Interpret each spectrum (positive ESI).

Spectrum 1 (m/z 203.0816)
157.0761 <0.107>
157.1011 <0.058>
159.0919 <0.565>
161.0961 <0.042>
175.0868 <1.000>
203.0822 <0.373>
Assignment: Composition C11H11N2O2+; not identified further. Estimated probability 1.00. Retention 5.8 min.

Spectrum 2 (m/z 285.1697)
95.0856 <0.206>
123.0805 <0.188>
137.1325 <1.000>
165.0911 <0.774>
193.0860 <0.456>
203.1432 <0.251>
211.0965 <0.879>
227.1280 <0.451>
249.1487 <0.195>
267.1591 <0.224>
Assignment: Composition C15H25O5+; not identified further. Estimated probability 1.00. Retention 6.1 min.

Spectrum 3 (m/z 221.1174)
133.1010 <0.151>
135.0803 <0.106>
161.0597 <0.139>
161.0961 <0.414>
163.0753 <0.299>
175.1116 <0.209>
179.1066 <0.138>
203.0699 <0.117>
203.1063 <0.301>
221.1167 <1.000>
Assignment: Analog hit: Eremofortin B | CC(C)=C1CC2(C)C(=CC1=O)C1OC1C(O)C2C | [M+H]+ | delta -28.0313 | -C2H4. Ion C13H17O3+, neutral C13H16O3. The link is tentative. Retention 6.2 min.

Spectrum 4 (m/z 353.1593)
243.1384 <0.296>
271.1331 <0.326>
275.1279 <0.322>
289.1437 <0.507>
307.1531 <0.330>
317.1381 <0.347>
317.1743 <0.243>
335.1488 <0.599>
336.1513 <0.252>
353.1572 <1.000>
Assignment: Unknown. Retention 6.2 min.

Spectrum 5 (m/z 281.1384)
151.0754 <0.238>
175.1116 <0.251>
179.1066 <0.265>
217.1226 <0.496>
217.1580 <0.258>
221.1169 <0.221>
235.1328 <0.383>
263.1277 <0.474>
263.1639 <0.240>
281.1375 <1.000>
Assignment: Composition C15H21O5+; not identified further. Estimated probability 1.00. Retention 6.4 min.

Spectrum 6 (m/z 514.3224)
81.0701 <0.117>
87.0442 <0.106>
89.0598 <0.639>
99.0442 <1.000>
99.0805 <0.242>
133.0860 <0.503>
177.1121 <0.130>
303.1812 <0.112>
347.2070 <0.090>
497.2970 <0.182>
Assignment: Likely formula C23H44O11 ([M+NH4]+, ion C23H48NO11+). Estimated probability 0.95. Retention 6.5 min.

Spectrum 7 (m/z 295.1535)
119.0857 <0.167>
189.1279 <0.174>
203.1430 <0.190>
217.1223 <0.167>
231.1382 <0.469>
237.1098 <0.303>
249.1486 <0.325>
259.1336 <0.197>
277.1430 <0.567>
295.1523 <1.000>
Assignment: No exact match. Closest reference: artemisinin, CC1CCC2C(C)C(=O)OC3OC4(C)CCC1C32OO4 ([M+H-H2O]+ 265.1434), shifted by +30.0106 (+CH2O). Ion formula C16H23O5+. The scaffold is a hypothesis. Retention 6.5 min.

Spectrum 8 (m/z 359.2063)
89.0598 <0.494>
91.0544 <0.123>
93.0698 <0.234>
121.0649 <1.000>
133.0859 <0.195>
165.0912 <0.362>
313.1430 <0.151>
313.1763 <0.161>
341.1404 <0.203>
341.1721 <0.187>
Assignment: Likely formula C18H30O7 ([M+H]+, ion C18H31O7+). Estimated probability 0.92. Retention 6.6 min.
Structure candidates for C18H30O7 [M+H]+, most likely first: 44% OCCOCCOCCOCCOCCOCCOc1ccccc1 | 56% none of these

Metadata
Source given for the study: environmental samples
Acquired on: Q Exactive
Extract: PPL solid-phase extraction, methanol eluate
Time: initial
Setting: dark incubation experiment
Material: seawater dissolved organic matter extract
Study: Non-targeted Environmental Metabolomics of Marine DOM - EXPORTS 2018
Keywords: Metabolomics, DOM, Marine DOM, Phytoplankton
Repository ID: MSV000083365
